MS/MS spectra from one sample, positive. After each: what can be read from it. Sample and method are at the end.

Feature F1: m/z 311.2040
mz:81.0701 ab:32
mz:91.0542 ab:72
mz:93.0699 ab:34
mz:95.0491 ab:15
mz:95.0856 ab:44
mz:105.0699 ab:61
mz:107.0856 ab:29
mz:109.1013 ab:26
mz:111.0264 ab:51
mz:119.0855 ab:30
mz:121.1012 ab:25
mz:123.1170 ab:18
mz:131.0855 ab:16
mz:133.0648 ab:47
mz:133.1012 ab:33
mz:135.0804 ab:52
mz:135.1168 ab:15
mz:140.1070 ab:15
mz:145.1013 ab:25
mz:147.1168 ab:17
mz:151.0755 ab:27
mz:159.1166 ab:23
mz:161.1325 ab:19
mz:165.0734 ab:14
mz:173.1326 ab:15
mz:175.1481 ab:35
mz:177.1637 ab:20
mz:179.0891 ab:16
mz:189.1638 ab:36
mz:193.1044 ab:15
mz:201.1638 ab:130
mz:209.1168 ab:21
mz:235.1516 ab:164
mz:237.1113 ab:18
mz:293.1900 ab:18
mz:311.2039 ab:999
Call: Level 4: C18H31O2S+. It comes off at 578 s.
Peak assignments: 311.2039: C18H31O2S+ precursor; 235.1516: C15H23S+; 201.1638: C15H21+; 193.1044: C12H17S+; 189.1638: C14H21+; 179.0891: C11H15S+; 177.1637: C13H21+; 175.1481: C13H19+; 173.1326: C13H17+; 165.0734: C10H13S+; 161.1325: C12H17+; 159.1166: C12H15+; 151.0755: C9H11O2+; 147.1168: C11H15+; 145.1013: C11H13+; 135.1168: C10H15+; 135.0804: C9H11O+; 133.1012: C10H13+; 133.0648: C9H9O+; 131.0855: C10H11+; 123.1170: C9H15+; 121.1012: C9H13+; 119.0855: C9H11+; 111.0264: C6H7S+; 109.1013: C8H13+; 107.0856: C8H11+; 105.0699: C8H9+; 95.0856: C7H11+; 95.0491: C6H7O+; 93.0699: C7H9+; 91.0542: C7H7+; 81.0701: C6H9+

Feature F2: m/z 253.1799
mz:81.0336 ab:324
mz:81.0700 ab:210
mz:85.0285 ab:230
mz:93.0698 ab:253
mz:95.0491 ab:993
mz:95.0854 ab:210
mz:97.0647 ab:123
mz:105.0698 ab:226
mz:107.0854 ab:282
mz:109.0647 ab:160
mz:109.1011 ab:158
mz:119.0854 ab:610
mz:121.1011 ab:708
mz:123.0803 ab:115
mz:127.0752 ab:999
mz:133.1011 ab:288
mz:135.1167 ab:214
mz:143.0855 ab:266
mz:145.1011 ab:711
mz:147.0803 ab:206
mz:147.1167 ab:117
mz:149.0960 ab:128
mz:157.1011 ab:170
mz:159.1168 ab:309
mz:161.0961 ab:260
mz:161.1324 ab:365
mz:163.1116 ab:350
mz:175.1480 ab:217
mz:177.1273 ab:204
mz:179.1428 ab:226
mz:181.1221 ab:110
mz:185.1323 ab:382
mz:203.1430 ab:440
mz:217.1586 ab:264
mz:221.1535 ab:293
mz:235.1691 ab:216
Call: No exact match. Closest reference: Dihydroartemisinin, CC1CCC2C(C)C(O)OC3OC4(C)CCC1C32OO4 ([M+H-H2O]+ 267.1591), shifted by -13.9793 (+H2 -O). That gives C15H25O3+. The formula is firmer than the structure. It comes off at 536 s.
Peak assignments: 235.1691: C15H23O2+; 221.1535: C14H21O2+; 217.1586: C15H21O+; 203.1430: C14H19O+; 185.1323: C14H17+; 177.1273: C12H17O+; 175.1480: C13H19+; 163.1116: C11H15O+; 161.1324: C12H17+; 159.1168: C12H15+; 157.1011: C12H13+; 149.0960: C10H13O+; 147.1167: C11H15+; 135.1167: C10H15+; 133.1011: C10H13+; 123.0803: C8H11O+; 121.1011: C9H13+; 119.0854: C9H11+; 109.1011: C8H13+; 109.0647: C7H9O+; 107.0854: C8H11+; 105.0698: C8H9+; 97.0647: C6H9O+; 95.0854: C7H11+; 95.0491: C6H7O+; 93.0698: C7H9+; 81.0700: C6H9+

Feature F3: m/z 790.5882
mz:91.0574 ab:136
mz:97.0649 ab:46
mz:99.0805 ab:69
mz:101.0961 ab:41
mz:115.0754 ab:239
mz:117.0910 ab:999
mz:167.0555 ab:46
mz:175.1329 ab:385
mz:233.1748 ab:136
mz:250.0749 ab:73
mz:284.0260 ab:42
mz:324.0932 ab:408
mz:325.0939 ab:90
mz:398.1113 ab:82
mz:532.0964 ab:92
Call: Composition C39H84NO14+; not identified further. Class: Organooxygen compounds. Estimated probability 0.95. It comes off at 612 s.
Peak assignments: 324.0932: C11H18NO10+; 233.1748: C12H25O4+; 175.1329: C9H19O3+; 167.0555: C5H11O6+; 117.0910: C6H13O2+; 115.0754: C6H11O2+; 101.0961: C6H13O+; 99.0805: C6H11O+; 97.0649: C6H9O+

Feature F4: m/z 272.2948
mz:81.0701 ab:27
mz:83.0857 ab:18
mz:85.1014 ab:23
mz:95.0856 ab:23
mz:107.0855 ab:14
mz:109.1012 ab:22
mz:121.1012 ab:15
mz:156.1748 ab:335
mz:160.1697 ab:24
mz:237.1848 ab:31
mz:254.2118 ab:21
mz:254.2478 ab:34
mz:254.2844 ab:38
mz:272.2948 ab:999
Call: C17H38NO+; most likely C17H37NO as [M+H]+. No structure assigned. Estimated probability 0.84. It comes off at 576 s.
Peak assignments: 272.2948: C17H38NO+ precursor; 254.2844: C17H36N+; 160.1697: C9H22NO+; 156.1748: C10H22N+; 109.1012: C8H13+; 95.0856: C7H11+; 85.1014: C6H13+; 83.0857: C6H11+; 81.0701: C6H9+

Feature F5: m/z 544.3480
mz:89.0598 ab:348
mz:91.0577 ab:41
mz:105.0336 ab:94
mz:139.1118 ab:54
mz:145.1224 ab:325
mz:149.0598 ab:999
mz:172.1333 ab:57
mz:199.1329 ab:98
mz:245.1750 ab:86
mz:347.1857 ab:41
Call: C28H50NO9+; most likely C28H46O9 as [M+NH4]+. No structure assigned. Estimated probability 0.95. It comes off at 621 s.
Peak assignments: 245.1750: C13H25O4+; 199.1329: C11H19O3+; 172.1333: C9H18NO2+; 149.0598: C9H9O2+; 145.1224: C8H17O2+; 139.1118: C9H15O+; 105.0336: C7H5O+; 89.0598: C4H9O2+

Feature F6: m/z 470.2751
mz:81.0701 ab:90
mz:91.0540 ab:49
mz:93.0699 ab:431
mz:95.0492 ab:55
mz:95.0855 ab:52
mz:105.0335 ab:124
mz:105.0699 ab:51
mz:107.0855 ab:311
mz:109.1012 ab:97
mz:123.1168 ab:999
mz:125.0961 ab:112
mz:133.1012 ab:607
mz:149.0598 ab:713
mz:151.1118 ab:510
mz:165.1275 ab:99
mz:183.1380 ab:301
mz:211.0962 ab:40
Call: C24H40NO8+; most likely C24H36O8 as [M+NH4]+. No structure assigned. Estimated probability 0.97. It comes off at 594 s.
Peak assignments: 211.0962: C11H15O4+; 183.1380: C11H19O2+; 165.1275: C11H17O+; 151.1118: C10H15O+; 149.0598: C9H9O2+; 133.1012: C10H13+; 125.0961: C8H13O+; 123.1168: C9H15+; 109.1012: C8H13+; 107.0855: C8H11+; 105.0699: C8H9+; 105.0335: C7H5O+; 95.0855: C7H11+; 95.0492: C6H7O+; 93.0699: C7H9+; 91.0540: C7H7+; 81.0701: C6H9+

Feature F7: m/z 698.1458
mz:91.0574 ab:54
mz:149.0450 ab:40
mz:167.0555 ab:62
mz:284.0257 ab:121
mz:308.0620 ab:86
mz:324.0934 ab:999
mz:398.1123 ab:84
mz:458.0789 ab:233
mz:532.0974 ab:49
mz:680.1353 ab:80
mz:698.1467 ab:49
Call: Formula C26H30F3N3O14S ([M+H]+), rings plus double bonds: 12. No structure assigned. It comes off at 627 s.
Peak assignments: 698.1467: C26H31F3N3O14S+ precursor; 680.1353: C26H29F3N3O13S+; 167.0555: C5H11O6+; 149.0450: C5H9O5+; 91.0574: C4H11S+

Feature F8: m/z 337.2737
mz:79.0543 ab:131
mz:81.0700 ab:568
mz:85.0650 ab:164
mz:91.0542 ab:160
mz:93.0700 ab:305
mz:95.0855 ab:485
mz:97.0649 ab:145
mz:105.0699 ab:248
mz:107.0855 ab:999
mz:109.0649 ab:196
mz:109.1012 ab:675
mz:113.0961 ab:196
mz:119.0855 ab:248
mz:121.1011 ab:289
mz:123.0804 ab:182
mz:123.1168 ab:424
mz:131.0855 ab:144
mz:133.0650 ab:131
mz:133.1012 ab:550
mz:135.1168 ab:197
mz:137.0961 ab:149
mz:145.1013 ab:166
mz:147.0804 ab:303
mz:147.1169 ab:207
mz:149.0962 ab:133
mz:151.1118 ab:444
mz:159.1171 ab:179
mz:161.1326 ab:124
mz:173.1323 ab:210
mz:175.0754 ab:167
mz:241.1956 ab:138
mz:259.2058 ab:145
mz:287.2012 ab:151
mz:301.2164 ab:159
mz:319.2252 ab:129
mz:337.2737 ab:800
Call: C21H37O3+; most likely C21H36O3 as [M+H]+. No structure assigned. Estimated probability 0.84. It comes off at 610 s.
Peak assignments: 337.2737: C21H37O3+ precursor; 259.2058: C18H27O+; 241.1956: C18H25+; 173.1323: C13H17+; 161.1326: C12H17+; 159.1171: C12H15+; 151.1118: C10H15O+; 149.0962: C10H13O+; 147.1169: C11H15+; 147.0804: C10H11O+; 145.1013: C11H13+; 137.0961: C9H13O+; 135.1168: C10H15+; 133.1012: C10H13+; 133.0650: C9H9O+; 131.0855: C10H11+; 123.1168: C9H15+; 123.0804: C8H11O+; 121.1011: C9H13+; 119.0855: C9H11+; 113.0961: C7H13O+; 109.1012: C8H13+; 109.0649: C7H9O+; 107.0855: C8H11+; 105.0699: C8H9+; 97.0649: C6H9O+; 95.0855: C7H11+; 93.0700: C7H9+; 91.0542: C7H7+; 85.0650: C5H9O+; 81.0700: C6H9+; 79.0543: C6H7+
Chance of each structure for C21H36O3 [M+H]+: Pregnanetriol, CC(O)C1(O)CCC2C3CCC4CC(O)CCC4(C)C3CCC21C (0.45); methyl 10-methoxynonadeca-11,13,16-trienoate, CCC=CCC=CC=CC(CCCCCCCCC(=O)OC)OC (0.03); something else (0.52)

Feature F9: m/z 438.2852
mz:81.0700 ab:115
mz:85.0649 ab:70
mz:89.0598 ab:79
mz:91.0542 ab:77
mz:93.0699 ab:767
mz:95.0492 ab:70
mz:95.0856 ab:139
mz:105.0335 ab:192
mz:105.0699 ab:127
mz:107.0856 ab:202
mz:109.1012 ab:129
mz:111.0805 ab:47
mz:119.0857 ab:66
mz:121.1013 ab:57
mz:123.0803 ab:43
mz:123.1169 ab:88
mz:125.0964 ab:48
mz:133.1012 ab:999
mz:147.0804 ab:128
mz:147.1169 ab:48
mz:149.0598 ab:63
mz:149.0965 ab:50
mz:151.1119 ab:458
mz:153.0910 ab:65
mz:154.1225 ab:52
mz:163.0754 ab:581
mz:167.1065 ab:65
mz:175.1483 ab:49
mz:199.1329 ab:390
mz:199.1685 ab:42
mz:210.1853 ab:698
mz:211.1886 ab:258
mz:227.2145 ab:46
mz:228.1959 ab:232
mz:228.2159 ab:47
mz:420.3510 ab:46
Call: Composition C24H40NO6+; not identified further. Estimated probability 1.00. It comes off at 635 s.
Peak assignments: 228.1959: C13H26NO2+; 210.1853: C13H24NO+; 199.1685: C12H23O2+; 199.1329: C11H19O3+; 175.1483: C13H19+; 167.1065: C10H15O2+; 163.0754: C10H11O2+; 154.1225: C9H16NO+; 153.0910: C9H13O2+; 151.1119: C10H15O+; 149.0965: C10H13O+; 149.0598: C9H9O2+; 147.1169: C11H15+; 147.0804: C10H11O+; 133.1012: C10H13+; 125.0964: C8H13O+; 123.1169: C9H15+; 123.0803: C8H11O+; 121.1013: C9H13+; 119.0857: C9H11+; 111.0805: C7H11O+; 109.1012: C8H13+; 107.0856: C8H11+; 105.0699: C8H9+; 105.0335: C7H5O+; 95.0856: C7H11+; 95.0492: C6H7O+; 93.0699: C7H9+; 91.0542: C7H7+; 85.0649: C5H9O+; 81.0700: C6H9+

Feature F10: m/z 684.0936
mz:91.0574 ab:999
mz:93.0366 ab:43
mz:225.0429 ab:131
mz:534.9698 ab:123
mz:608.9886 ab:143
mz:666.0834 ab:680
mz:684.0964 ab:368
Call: Formula only (level 4): C28H19F2N7O10S, [M+H]+. It comes off at 614 s.
Peak assignments: 684.0964: C28H20F2N7O10S+ precursor; 666.0834: C28H18F2N7O9S+; 93.0366: C3H9OS+

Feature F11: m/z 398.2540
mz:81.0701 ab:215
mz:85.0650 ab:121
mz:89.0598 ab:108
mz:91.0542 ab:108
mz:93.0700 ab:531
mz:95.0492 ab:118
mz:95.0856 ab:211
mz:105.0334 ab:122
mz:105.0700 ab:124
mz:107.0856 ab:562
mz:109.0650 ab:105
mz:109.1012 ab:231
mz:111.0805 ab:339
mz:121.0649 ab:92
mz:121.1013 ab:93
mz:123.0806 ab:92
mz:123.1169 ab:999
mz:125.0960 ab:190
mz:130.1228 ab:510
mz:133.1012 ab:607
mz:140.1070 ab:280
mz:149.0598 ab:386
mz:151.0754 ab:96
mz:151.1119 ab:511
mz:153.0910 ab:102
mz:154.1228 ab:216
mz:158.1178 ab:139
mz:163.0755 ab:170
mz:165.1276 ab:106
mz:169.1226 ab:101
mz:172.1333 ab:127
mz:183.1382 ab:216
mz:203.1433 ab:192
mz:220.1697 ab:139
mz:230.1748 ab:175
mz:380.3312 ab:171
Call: Composition C21H36NO6+; not identified further. Estimated probability 0.96. It comes off at 600 s.
Peak assignments: 230.1748: C12H24NO3+; 220.1697: C14H22NO+; 203.1433: C14H19O+; 183.1382: C11H19O2+; 172.1333: C9H18NO2+; 169.1226: C10H17O2+; 165.1276: C11H17O+; 163.0755: C10H11O2+; 158.1178: C8H16NO2+; 154.1228: C9H16NO+; 153.0910: C9H13O2+; 151.1119: C10H15O+; 151.0754: C9H11O2+; 149.0598: C9H9O2+; 133.1012: C10H13+; 125.0960: C8H13O+; 123.1169: C9H15+; 123.0806: C8H11O+; 121.1013: C9H13+; 121.0649: C8H9O+; 111.0805: C7H11O+; 109.1012: C8H13+; 109.0650: C7H9O+; 107.0856: C8H11+; 105.0700: C8H9+; 105.0334: C7H5O+; 95.0856: C7H11+; 95.0492: C6H7O+; 93.0700: C7H9+; 91.0542: C7H7+; 85.0650: C5H9O+; 81.0701: C6H9+

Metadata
Source given for the study: environmental samples
Acquired on: Q Exactive
Study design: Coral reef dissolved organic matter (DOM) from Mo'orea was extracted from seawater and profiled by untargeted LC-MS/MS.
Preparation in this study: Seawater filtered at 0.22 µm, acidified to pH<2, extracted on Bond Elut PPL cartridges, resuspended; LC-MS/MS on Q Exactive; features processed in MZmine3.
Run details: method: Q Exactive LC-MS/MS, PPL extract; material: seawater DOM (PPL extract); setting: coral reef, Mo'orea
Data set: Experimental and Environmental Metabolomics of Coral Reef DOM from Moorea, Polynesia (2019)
